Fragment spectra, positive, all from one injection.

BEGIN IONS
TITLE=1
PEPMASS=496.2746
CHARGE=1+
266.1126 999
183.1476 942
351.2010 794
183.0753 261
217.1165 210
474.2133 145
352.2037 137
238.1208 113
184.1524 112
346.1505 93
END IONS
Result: Likely formula C23H37N5O7 ([M+H]+, ion C23H38N5O7+). Likely class: Polypeptides. Elutes at 3.7 min.
Possible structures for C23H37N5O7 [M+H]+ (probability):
CCC(C)C(NC(=O)C1CCCN1C(=O)CNC(=O)C1CCC(=O)N1)C(=O)NC(C(=O)O)C(C)C (in silico) 0.15
CC(C)CC(NC(=O)C1CCCN1C(=O)CNC(=O)C1CCC(=O)N1)C(=O)NC(C(=O)O)C(C)C (in silico) 0.04
none of these 0.81
Annotated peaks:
183.0753 C8H11N2O3+
183.1476 C10H19N2O+
217.1165 C9H17N2O4+
238.1208 C16H16NO+
266.1126 C12H16N3O4+
351.2010 C17H27N4O4+ (loss of C6H11NO3)

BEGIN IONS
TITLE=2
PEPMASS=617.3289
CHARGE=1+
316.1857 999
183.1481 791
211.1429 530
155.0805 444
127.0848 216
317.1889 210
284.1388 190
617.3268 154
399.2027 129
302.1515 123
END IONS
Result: Likely formula C30H44N6O8 ([M+H]+, ion C30H45N6O8+). Likely class: Polypeptides. Elutes at 4.0 min.
Possible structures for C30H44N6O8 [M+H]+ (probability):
CC(C)CC(NC(=O)C1CCCN1C(=O)C(Cc1ccccc1)NC(=O)C1CCCN1C(=O)CN)C(=O)NC(CO)C(=O)O (in silico) 0.08
CCC(C)C(NC(=O)C1CCCN1C(=O)C(Cc1ccccc1)NC(=O)C1CCCN1C(=O)CN)C(=O)NC(CO)C(=O)O (in silico) 0.08
none of these 0.84
Annotated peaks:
127.0848 C6H11N2O+
155.0805 C7H11N2O2+
183.1481 C10H19N2O+
211.1429 C11H19N2O2+
284.1388 C16H18N3O2+
316.1857 C14H26N3O5+
399.2027 C21H27N4O4+
617.3268 C30H45N6O8+ precursor

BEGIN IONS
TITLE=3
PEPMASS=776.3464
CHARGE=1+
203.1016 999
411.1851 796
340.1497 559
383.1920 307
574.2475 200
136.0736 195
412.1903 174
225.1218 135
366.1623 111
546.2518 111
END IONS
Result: Likely formula C35H49N7O13 ([M+H]+, ion C35H50N7O13+). Likely class: Polypeptides. Elutes at 3.8 min.
Possible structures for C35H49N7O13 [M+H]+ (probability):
CC(C)CC(NC(=O)C1CCC(=O)N1)C(=O)NC(CC(=O)O)C(=O)NC(C)C(=O)NC(Cc1ccc(O)cc1)C(=O)N1CCCC1C(=O)NC(CO)C(=O)O (in silico) 0.10
none of these 0.90
Annotated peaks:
225.1218 C11H17N2O3+

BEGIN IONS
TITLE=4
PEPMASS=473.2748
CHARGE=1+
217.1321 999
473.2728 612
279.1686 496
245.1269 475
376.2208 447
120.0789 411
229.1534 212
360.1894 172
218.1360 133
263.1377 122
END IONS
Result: Likely formula C25H36N4O5 ([M+H]+, ion C25H37N4O5+). Likely class: Polypeptides. Elutes at 4.2 min.
Possible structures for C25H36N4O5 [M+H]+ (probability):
CCC(C)C(NC(=O)C(Cc1ccccc1)NC(=O)C1CCCN1C(=O)C1CCCN1)C(=O)O (in silico) 0.06
CC(C)CC(NC(=O)C(Cc1ccccc1)NC(=O)C1CCCN1C(=O)C1CCCN1)C(=O)O (in silico) 0.05
none of these 0.89
Annotated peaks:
120.0789 C8H10N+
217.1321 C13H17N2O+
229.1534 C11H21N2O3+
245.1269 C14H17N2O2+
263.1377 C14H19N2O3+
279.1686 C15H23N2O3+ (loss of C10H14N2O2)
360.1894 C19H26N3O4+ (loss of C6H11NO)
376.2208 C20H30N3O4+ (loss of C5H7NO)
473.2728 C25H37N4O5+ precursor

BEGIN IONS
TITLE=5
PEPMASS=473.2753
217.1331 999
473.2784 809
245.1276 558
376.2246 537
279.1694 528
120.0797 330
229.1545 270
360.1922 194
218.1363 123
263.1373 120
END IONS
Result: Not annotated. Elutes at 4.2 min.

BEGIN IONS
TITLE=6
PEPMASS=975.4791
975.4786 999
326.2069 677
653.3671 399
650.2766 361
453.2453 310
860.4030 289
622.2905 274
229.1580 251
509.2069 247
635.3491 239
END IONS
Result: Not annotated. Elutes at 4.5 min.

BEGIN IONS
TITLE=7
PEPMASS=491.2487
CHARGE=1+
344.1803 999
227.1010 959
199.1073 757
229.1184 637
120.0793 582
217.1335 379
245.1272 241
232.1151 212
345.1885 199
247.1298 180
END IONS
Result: Likely formula C24H34N4O7 ([M+H]+, ion C24H35N4O7+). Likely class: Polypeptides. Elutes at 3.7 min.
Possible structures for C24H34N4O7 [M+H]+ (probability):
CC(C)C(NC(=O)C(CCC(=O)O)NC(=O)C1CCCN1C(=O)C(N)Cc1ccccc1)C(=O)O (in silico) 0.23
none of these 0.77
Annotated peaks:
120.0793 C8H10N+
199.1073 C9H15N2O3+
217.1335 C13H17N2O+
227.1010 C10H15N2O4+
229.1184 C10H17N2O4+
245.1272 C14H17N2O2+
344.1803 C15H26N3O6+ (loss of C9H9NO)

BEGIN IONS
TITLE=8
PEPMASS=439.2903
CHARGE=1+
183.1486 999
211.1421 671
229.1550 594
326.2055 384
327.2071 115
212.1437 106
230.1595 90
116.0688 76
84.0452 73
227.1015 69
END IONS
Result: Likely formula C22H38N4O5 ([M+H]+, ion C22H39N4O5+). Likely class: Polypeptides. Elutes at 4.2 min.
Possible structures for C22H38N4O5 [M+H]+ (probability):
CC(C)CC(N)C(=O)N1CCCC1C(=O)N1CCCC1C(=O)NC(CC(C)C)C(=O)O 0.09
CCC(C)C(N)C(=O)N1CCCC1C(=O)N1CCCC1C(=O)NC(CC(C)C)C(=O)O (in silico) 0.07
CCC(C)C(NC(=O)C1CCCN1C(=O)C1CCCN1C(=O)C(N)CC(C)C)C(=O)O (in silico) 0.04
CCC(C)C(N)C(=O)N1CCCC1C(=O)N1CCCC1C(=O)NC(C(=O)O)C(C)CC (in silico) 0.04
none of these 0.76
Annotated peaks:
84.0452 C4H6NO+
183.1486 C10H19N2O+
211.1421 C11H19N2O2+
227.1015 C10H15N2O4+
326.2055 C16H28N3O4+ (loss of C6H11NO)

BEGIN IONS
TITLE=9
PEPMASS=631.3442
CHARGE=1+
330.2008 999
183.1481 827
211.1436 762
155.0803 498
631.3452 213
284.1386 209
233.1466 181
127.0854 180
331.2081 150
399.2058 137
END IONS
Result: Likely formula C31H46N6O8 ([M+H]+, ion C31H47N6O8+). Likely class: Polypeptides. Elutes at 4.1 min.
Annotated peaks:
127.0854 C6H11N2O+
155.0803 C7H11N2O2+
183.1481 C10H19N2O+
211.1436 C11H19N2O2+
284.1386 C16H18N3O2+
330.2008 C15H28N3O5+
631.3452 C31H47N6O8+ precursor

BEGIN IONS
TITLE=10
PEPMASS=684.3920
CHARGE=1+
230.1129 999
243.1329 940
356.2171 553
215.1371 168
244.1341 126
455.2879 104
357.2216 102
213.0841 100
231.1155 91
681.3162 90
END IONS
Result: Likely formula C31H53N7O10 ([M+H]+, ion C31H54N7O10+). Likely class: Carboxylic acids and derivatives. Elutes at 3.7 min.
Annotated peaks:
215.1371 C10H19N2O3+
455.2879 C27H39N2O4+

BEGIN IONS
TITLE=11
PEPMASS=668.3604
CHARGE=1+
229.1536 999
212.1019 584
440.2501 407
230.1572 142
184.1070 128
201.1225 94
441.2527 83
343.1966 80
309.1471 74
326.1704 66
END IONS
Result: Likely formula C30H49N7O10 ([M+H]+, ion C30H50N7O10+). Likely class: Peptidomimetics. Elutes at 3.8 min.
Annotated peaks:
184.1070 C8H14N3O2+
201.1225 C9H17N2O3+
212.1019 C9H14N3O3+
229.1536 C11H21N2O3+

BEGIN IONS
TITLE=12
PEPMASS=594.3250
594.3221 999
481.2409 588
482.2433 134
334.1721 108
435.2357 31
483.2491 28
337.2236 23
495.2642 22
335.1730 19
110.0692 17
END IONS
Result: Unassigned. Elutes at 4.6 min.

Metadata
Sample origin: Staphylococcus aureus
MS platform: impact
Study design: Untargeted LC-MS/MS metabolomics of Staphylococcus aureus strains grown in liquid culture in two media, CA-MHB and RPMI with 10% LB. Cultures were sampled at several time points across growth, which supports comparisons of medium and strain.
Strain: LAC
Time: 3.5 h
Medium: RPMI + 10% LB
Method: positive polarity, MS2
Title: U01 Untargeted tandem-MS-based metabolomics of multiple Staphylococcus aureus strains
